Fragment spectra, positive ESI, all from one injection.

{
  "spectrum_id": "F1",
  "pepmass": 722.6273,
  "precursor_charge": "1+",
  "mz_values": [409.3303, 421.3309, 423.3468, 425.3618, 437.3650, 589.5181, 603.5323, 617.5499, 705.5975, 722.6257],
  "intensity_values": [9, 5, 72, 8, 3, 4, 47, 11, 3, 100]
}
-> Lipid: TG 41:2 (C44H80O6, [M+NH4]+). Elutes at 9.2 min.
Assigned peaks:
722.6257 = C44H84NO6+ (precursor)
617.5499 = C40H73O4+
603.5323 = C39H71O4+
589.5181 = C38H69O4+
425.3618 = C26H49O4+
423.3468 = C26H47O4+
421.3309 = C26H45O4+
409.3303 = C25H45O4+

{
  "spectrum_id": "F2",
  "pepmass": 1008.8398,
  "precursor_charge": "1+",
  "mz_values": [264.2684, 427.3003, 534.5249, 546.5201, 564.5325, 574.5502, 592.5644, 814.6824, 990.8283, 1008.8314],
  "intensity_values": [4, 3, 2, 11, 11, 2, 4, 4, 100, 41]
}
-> Likely formula C60H113NO10 ([M+H]+, ion C60H114NO10+). Likely class: Sphingolipids. Elutes at 9.2 min.
Assigned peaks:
990.8283 = C60H112NO9+
592.5644 = C38H74NO3+
564.5325 = C36H70NO3+
264.2684 = C18H34N+
Possible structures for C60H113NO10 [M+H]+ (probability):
CCCCCCC=CCCCCCCCCCC(=O)OC1C(OCC(NC(=O)C(O)CCCCCCCCCCCCCCCC)C(O)C=CCCCCCCCCCCCCC)OC(CO)C(O)C1O 0.50
not listed 0.50

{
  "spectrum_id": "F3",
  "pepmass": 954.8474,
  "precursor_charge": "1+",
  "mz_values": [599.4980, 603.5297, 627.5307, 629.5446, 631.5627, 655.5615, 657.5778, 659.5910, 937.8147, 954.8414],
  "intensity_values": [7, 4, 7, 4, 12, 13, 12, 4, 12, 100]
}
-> The ion is best explained as C61H112NO6+. Elutes at 10.8 min.
Assigned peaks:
954.8414 = C61H112NO6+ (precursor)
659.5910 = C42H77NO4+•
657.5778 = C43H77O4+
631.5627 = C41H75O4+

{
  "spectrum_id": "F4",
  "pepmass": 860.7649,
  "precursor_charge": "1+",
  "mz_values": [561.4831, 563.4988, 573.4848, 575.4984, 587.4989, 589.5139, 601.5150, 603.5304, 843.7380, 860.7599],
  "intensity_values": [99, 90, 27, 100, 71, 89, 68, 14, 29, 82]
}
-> Formula only (level 4): ion C54H102NO6+; adduct uncertain. Elutes at 10.3 min.
Assigned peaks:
573.4848 = C37H65O4+

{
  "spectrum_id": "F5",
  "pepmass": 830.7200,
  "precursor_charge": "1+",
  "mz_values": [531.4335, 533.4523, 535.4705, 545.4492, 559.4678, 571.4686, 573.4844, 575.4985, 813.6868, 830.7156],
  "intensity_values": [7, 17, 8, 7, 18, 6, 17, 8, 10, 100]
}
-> Level 4: C52H96NO6+. Elutes at 9.9 min.
Assigned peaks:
830.7156 = C52H96NO6+ (precursor)
573.4844 = C37H65O4+
535.4705 = C34H63O4+

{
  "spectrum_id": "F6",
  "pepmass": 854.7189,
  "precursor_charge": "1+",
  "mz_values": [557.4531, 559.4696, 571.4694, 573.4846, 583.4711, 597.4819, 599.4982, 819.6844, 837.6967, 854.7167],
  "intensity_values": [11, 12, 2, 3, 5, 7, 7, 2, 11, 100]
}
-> triacylglycerol; TG 51:6; C54H92O6; [M+NH4]+. Sum composition; the individual chains are not resolved. Elutes at 9.7 min.
Assigned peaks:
854.7167 = C54H96NO6+ (precursor)
837.6967 = C54H93O6+
819.6844 = C54H91O5+
583.4711 = C38H63O4+
573.4846 = C37H65O4+
571.4694 = C37H63O4+
559.4696 = C36H63O4+
557.4531 = C36H61O4+

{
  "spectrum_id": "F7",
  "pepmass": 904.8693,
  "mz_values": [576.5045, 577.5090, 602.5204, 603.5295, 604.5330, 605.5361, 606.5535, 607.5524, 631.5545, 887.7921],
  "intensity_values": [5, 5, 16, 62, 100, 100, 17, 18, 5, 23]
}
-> Unassigned. Elutes at 10.7 min.

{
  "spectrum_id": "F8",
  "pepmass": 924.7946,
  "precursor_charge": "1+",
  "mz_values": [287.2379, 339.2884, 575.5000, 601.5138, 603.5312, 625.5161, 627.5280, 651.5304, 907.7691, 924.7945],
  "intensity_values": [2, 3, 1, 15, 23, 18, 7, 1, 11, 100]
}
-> The ion is best explained as C59H106NO6+. Elutes at 10.4 min.
Assigned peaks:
924.7945 = C59H106NO6+ (precursor)
627.5280 = C40H69NO4+•
625.5161 = C41H69O4+
603.5312 = C39H71O4+
575.5000 = C37H67O4+
339.2884 = C21H39O3+
287.2379 = C20H31O+

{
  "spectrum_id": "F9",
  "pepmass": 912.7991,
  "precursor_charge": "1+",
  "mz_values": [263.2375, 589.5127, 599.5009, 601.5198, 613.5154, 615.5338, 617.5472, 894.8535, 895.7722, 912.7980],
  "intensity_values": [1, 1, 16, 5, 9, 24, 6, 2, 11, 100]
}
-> [M+NH4]+ of TG 55:5, C58H102O6 (rule-based lipid annotation). Elutes at 10.4 min.
Assigned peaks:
912.7980 = C58H106NO6+ (precursor)
895.7722 = C58H103O6+
617.5472 = C40H73O4+
615.5338 = C40H71O4+
613.5154 = C40H69O4+
601.5198 = C39H69O4+
599.5009 = C39H67O4+

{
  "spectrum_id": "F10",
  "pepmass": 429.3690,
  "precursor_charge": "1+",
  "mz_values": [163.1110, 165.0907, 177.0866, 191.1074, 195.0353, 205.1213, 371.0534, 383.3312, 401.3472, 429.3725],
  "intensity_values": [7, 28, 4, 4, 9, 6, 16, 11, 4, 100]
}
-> Composition C29H49O2+; not identified further. Likely class: Prenol lipids. May be an in-source fragment. Elutes at 11.0 min.
Assigned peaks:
429.3725 = C29H49O2+ (precursor)
383.3312 = C27H43O+
205.1213 = C13H17O2+
191.1074 = C12H15O2+
165.0907 = C10H13O2+
163.1110 = C11H15O+

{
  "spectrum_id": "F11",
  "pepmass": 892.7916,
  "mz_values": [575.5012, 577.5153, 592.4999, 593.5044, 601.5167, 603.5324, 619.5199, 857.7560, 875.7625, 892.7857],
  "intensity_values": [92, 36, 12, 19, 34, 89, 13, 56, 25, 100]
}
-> No confident match or formula. Elutes at 9.5 min.

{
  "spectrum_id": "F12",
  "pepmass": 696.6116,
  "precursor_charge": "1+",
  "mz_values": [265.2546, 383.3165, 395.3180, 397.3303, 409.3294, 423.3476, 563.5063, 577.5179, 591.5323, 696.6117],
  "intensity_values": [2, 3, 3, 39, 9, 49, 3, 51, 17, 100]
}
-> [M+NH4]+ of TG 39:1, C42H78O6 (rule-based lipid annotation). Elutes at 9.1 min.
Assigned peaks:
696.6117 = C42H82NO6+ (precursor)
591.5323 = C38H71O4+
577.5179 = C37H69O4+
563.5063 = C36H67O4+
423.3476 = C26H47O4+
409.3294 = C25H45O4+
397.3303 = C24H45O4+
395.3180 = C24H43O4+
383.3165 = C23H43O4+

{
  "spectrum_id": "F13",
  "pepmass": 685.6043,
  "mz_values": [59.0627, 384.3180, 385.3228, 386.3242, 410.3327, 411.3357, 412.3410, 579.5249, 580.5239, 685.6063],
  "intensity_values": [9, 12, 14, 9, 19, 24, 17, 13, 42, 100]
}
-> No confident match or formula. Elutes at 8.9 min.

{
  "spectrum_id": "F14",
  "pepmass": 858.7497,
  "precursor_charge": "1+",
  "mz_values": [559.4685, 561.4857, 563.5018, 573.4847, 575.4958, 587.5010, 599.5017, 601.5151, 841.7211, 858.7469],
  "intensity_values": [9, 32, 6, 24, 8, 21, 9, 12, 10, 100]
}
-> Level 4: C54H100NO6+. Elutes at 10.2 min.
Assigned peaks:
858.7469 = C54H100NO6+ (precursor)
599.5017 = C39H67O4+
587.5010 = C38H67O4+
575.4958 = C36H65NO4+•
573.4847 = C37H65O4+
563.5018 = C36H67O4+
561.4857 = C36H65O4+

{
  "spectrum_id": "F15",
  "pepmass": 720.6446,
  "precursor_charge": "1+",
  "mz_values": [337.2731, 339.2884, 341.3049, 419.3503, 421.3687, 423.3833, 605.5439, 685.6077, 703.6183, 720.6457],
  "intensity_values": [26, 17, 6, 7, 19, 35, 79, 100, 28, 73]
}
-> diacylglycerol; DG 42:3; C45H82O5; [M+NH4]+. Elutes at 9.1 min.
Assigned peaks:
720.6457 = C45H86NO5+ (precursor)
423.3833 = C27H51O3+
421.3687 = C27H49O3+
419.3503 = C27H47O3+
341.3049 = C21H41O3+
339.2884 = C21H39O3+
337.2731 = C21H37O3+

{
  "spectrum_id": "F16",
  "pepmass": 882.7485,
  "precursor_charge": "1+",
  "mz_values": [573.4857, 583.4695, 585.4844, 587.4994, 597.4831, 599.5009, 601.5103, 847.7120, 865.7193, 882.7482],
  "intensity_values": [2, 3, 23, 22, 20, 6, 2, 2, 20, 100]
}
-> Level 4: C56H100NO6+. Elutes at 10.0 min.
Assigned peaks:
882.7482 = C56H100NO6+ (precursor)
599.5009 = C39H67O4+
585.4844 = C38H65O4+
583.4695 = C38H63O4+
573.4857 = C37H65O4+

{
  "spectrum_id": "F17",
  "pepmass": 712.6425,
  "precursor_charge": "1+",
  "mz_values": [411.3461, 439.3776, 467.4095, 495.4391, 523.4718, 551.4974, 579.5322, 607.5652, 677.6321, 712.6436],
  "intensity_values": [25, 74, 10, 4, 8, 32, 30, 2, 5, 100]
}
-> [M+NH4]+ of TG 40:0, C43H82O6 (rule-based lipid annotation). Elutes at 9.6 min.
Assigned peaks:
712.6436 = C43H86NO6+ (precursor)
579.5322 = C37H71O4+
523.4718 = C33H63O4+
495.4391 = C31H59O4+
467.4095 = C29H55O4+
439.3776 = C27H51O4+
411.3461 = C25H47O4+

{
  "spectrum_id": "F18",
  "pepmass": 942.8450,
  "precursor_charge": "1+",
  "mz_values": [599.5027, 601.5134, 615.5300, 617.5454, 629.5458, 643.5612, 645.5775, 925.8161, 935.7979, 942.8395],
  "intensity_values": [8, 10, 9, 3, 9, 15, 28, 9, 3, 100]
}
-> Formula only (level 4): ion C60H112NO6+; adduct uncertain. Elutes at 10.9 min.
Assigned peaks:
942.8395 = C60H112NO6+ (precursor)
599.5027 = C39H67O4+

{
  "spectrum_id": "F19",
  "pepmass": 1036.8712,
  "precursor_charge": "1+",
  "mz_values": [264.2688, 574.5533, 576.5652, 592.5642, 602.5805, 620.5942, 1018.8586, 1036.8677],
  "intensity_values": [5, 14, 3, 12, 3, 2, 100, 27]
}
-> Likely formula C62H117NO10 ([M+H]+, ion C62H118NO10+). Likely class: Sphingolipids. Elutes at 9.5 min.
Assigned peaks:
1036.8677 = C62H118NO10+ (precursor)
1018.8586 = C62H116NO9+
592.5642 = C38H74NO3+
574.5533 = C38H72NO2+
264.2688 = C18H34N+
Possible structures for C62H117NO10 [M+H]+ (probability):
CCCCCCC=CCCCCCCCCCC(=O)OC1C(OCC(NC(=O)C(O)CCCCCCCCCCCCCCCCCC)C(O)C=CCCCCCCCCCCCCC)OC(CO)C(O)C1O 0.30
CCCCCCC=CCCCCCCCCCC(=O)OC1C(OCC(NC(=O)C(O)CCCCCCCCCCCCCCCCCCCC)C(O)C=CCCCCCCCCCCC)OC(CO)C(O)C1O 0.05
not listed 0.65

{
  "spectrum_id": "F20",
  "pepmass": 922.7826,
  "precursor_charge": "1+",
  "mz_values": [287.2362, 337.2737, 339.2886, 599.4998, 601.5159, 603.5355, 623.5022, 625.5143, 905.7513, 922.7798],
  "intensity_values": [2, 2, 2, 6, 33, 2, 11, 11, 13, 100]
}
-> Composition C59H104NO6+; not identified further. Elutes at 10.2 min.
Assigned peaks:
922.7798 = C59H104NO6+ (precursor)
623.5022 = C41H67O4+
603.5355 = C39H71O4+
601.5159 = C39H69O4+
599.4998 = C39H67O4+
339.2886 = C21H39O3+
337.2737 = C21H37O3+
287.2362 = C20H31O+

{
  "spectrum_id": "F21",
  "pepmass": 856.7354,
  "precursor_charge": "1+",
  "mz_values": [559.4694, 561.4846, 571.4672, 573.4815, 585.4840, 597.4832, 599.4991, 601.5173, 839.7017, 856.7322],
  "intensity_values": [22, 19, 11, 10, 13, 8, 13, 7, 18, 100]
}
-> Formula only (level 4): ion C54H98NO6+; adduct uncertain. Elutes at 10.0 min.
Assigned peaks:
856.7322 = C54H98NO6+ (precursor)
601.5173 = C39H69O4+
561.4846 = C36H65O4+
559.4694 = C36H63O4+

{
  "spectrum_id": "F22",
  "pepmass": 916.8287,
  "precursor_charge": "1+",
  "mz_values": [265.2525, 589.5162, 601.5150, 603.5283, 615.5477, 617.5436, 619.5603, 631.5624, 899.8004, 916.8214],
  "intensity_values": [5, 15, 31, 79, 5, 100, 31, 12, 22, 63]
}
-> Precursor ion composition C58H110NO6+; no structure assigned. Elutes at 10.8 min.
Assigned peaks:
631.5624 = C41H75O4+
617.5436 = C39H71NO4+•
589.5162 = C38H69O4+
265.2525 = C18H33O+

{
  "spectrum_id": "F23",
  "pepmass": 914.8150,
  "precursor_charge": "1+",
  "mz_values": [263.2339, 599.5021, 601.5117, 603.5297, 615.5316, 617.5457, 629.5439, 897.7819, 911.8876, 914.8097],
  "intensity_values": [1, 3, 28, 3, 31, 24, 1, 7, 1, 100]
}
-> The ion is best explained as C58H108NO6+. Elutes at 10.6 min.
Assigned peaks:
914.8097 = C58H108NO6+ (precursor)
615.5316 = C40H71O4+
601.5117 = C38H67NO4+•
599.5021 = C39H67O4+

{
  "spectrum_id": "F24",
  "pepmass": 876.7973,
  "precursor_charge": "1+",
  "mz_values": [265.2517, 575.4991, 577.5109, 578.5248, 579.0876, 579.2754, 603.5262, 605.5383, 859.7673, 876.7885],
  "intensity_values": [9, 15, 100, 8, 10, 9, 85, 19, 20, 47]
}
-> Composition C55H106NO6+; not identified further. Elutes at 10.6 min.
Assigned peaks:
605.5383 = C38H71NO4+•
603.5262 = C38H69NO4+•
577.5109 = C36H67NO4+•
265.2517 = C18H33O+

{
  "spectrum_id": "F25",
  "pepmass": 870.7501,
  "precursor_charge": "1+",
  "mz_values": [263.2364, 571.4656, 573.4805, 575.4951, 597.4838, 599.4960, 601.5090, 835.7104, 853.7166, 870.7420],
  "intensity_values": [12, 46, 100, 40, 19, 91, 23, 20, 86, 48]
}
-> Composition C55H100NO6+; not identified further. Elutes at 10.0 min.
Assigned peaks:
601.5090 = C38H67NO4+•
599.4960 = C38H65NO4+•
575.4951 = C36H65NO4+•
573.4805 = C36H63NO4+•
263.2364 = C18H31O+

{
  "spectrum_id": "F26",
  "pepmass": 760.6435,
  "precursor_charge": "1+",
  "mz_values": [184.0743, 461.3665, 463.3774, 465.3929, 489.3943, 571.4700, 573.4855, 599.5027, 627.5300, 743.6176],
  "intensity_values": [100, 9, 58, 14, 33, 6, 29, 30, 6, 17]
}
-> Level 3: TG 44:4 | C47H82O6 | [M+NH4]+. Elutes at 9.1 min.
Assigned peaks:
743.6176 = C47H83O6+
599.5027 = C39H67O4+
573.4855 = C37H65O4+
571.4700 = C37H63O4+
489.3943 = C31H53O4+
465.3929 = C29H53O4+
463.3774 = C29H51O4+
461.3665 = C29H49O4+

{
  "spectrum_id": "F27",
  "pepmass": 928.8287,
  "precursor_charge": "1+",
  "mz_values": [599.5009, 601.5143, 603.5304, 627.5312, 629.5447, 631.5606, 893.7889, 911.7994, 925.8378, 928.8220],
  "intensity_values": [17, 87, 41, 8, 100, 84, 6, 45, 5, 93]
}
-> Precursor ion composition C59H110NO6+; no structure assigned. Elutes at 10.8 min.
Assigned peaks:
627.5312 = C41H71O4+
599.5009 = C39H67O4+

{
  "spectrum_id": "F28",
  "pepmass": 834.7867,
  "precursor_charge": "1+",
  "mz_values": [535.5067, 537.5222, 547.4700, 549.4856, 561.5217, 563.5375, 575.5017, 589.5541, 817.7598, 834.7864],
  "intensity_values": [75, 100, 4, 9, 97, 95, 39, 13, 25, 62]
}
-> Likely formula C53H100O5 ([M+NH4]+, ion C53H104NO5+). Elutes at 10.8 min.
Assigned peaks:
834.7864 = C53H104NO5+ (precursor)
817.7598 = C53H101O5+
589.5541 = C39H73O3+
563.5375 = C37H71O3+
561.5217 = C37H69O3+
549.4856 = C35H65O4+
537.5222 = C35H69O3+
535.5067 = C35H67O3+

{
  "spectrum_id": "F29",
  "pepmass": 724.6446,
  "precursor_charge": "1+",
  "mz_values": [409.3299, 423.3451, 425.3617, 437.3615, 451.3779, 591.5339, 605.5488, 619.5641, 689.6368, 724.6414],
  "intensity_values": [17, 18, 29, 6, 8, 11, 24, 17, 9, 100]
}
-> Composition C44H86NO6+; not identified further. Likely class: Glycerolipids. Elutes at 9.5 min.
Assigned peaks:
724.6414 = C44H86NO6+ (precursor)
689.6368 = C44H83NO4+•
619.5641 = C40H75O4+
605.5488 = C39H73O4+
591.5339 = C38H71O4+
451.3779 = C28H51O4+
437.3615 = C27H49O4+
425.3617 = C26H49O4+
423.3451 = C26H47O4+
409.3299 = C25H45O4+

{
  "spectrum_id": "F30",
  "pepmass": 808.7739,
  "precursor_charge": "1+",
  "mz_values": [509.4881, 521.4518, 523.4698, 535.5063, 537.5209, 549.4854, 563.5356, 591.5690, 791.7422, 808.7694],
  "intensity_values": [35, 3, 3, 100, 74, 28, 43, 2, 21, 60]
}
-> Level 4: C51H102NO5+. Elutes at 10.8 min.
Assigned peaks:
808.7694 = C51H102NO5+ (precursor)
537.5209 = C35H69O3+
535.5063 = C35H67O3+

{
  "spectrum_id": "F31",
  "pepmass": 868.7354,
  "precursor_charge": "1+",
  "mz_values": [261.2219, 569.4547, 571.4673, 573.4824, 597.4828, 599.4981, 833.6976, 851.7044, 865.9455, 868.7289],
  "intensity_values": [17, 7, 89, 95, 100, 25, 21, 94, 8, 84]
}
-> Precursor ion composition C55H98NO6+; no structure assigned. Elutes at 9.8 min.
Assigned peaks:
833.6976 = C55H93O5+
569.4547 = C37H61O4+
261.2219 = C18H29O+

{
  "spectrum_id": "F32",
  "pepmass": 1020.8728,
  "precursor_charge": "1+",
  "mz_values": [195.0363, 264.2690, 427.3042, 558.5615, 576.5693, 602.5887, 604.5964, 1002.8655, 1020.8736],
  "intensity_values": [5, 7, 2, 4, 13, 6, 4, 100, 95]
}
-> Likely formula C62H117NO9 ([M+H]+, ion C62H118NO9+). Elutes at 9.7 min.
Assigned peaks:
1020.8736 = C62H118NO9+ (precursor)
1002.8655 = C62H116NO8+
602.5887 = C40H76NO2+
576.5693 = C38H74NO2+
264.2690 = C18H34N+
Possible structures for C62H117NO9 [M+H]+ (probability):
CCCCCCC=CCCCCCCCCCC(=O)OC1C(OCC(NC(=O)CCCCCCCCCCCCCCCCCCC)C(O)C=CCCCCCCCCCCCCC)OC(CO)C(O)C1O (in silico) 0.09
CCCCCCCCC=CCCCCCCCC(=O)OCC1OC(OCC(NC(=O)CCCCCCCCCCCCCCCCCCC)C(O)C=CCCCCCCCCCCCCC)C(O)C(O)C1O (in silico) 0.05
not listed 0.86

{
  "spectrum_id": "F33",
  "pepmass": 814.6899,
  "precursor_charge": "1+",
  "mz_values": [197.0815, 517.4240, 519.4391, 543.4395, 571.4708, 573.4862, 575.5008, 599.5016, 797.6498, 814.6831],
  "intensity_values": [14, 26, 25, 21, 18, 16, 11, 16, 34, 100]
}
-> Formula only (level 4): ion C51H92NO6+; adduct uncertain. Elutes at 9.5 min.
Assigned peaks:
599.5016 = C39H67O4+
575.5008 = C37H67O4+
573.4862 = C37H65O4+
571.4708 = C37H63O4+
543.4395 = C35H59O4+
519.4391 = C33H59O4+
517.4240 = C33H57O4+
197.0815 = C10H13O4+

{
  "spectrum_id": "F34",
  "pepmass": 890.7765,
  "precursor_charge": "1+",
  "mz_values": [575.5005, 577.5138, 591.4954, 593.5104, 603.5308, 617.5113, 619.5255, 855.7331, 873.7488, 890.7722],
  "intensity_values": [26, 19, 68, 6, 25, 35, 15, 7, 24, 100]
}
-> Level 4: C55H104NO7+. Elutes at 9.7 min.
Assigned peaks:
890.7722 = C55H104NO7+ (precursor)
617.5113 = C39H69O5+
593.5104 = C37H69O5+
591.4954 = C37H67O5+
575.5005 = C37H67O4+

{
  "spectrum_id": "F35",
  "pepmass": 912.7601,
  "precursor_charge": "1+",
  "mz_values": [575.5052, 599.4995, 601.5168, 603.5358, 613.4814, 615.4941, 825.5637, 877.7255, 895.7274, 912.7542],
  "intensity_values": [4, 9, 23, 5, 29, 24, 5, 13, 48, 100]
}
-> Level 4: C57H102NO7+. Elutes at 9.4 min.
Assigned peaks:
877.7255 = C57H97O6+
613.4814 = C39H65O5+
603.5358 = C39H71O4+
601.5168 = C39H69O4+
575.5052 = C37H67O4+

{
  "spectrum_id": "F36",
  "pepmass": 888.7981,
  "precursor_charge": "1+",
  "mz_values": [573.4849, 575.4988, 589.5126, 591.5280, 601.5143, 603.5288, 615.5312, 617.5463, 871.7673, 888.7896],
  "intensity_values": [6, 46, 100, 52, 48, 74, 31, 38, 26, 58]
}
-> Formula only (level 4): ion C56H106NO6+; adduct uncertain. Elutes at 10.6 min.
Assigned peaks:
615.5312 = C40H71O4+
573.4849 = C37H65O4+

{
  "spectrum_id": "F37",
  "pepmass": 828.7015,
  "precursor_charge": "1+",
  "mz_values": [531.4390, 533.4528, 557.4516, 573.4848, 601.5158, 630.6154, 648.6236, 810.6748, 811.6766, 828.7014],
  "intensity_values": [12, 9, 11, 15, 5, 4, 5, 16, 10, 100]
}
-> Formula only (level 4): ion C52H94NO6+; adduct uncertain. Elutes at 9.7 min.
Assigned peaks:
828.7014 = C52H94NO6+ (precursor)
811.6766 = C52H91O6+
810.6748 = C52H90O6+•
648.6236 = C46H80O+•
630.6154 = C42H80NO2+
601.5158 = C39H69O4+
573.4848 = C37H65O4+
531.4390 = C34H59O4+

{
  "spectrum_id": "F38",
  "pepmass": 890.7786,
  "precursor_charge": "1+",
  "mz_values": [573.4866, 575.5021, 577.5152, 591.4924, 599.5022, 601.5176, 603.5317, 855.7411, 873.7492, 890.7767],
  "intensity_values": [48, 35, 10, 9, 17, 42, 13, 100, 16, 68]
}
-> Likely formula C55H100O7 ([M+NH4]+, ion C55H104NO7+). Elutes at 9.3 min.
Assigned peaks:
890.7767 = C55H104NO7+ (precursor)
873.7492 = C55H101O7+
855.7411 = C55H99O6+
603.5317 = C39H71O4+
601.5176 = C39H69O4+
575.5021 = C37H67O4+
573.4866 = C37H65O4+

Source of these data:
Organism or sample type: Mus musculus
This injection: method: QTOF positive mode; material: sciatic nerve; genotype: wild type; treatment: control diet; strain: BKS (C57BLKS/J); time: 36 weeks of age
Study: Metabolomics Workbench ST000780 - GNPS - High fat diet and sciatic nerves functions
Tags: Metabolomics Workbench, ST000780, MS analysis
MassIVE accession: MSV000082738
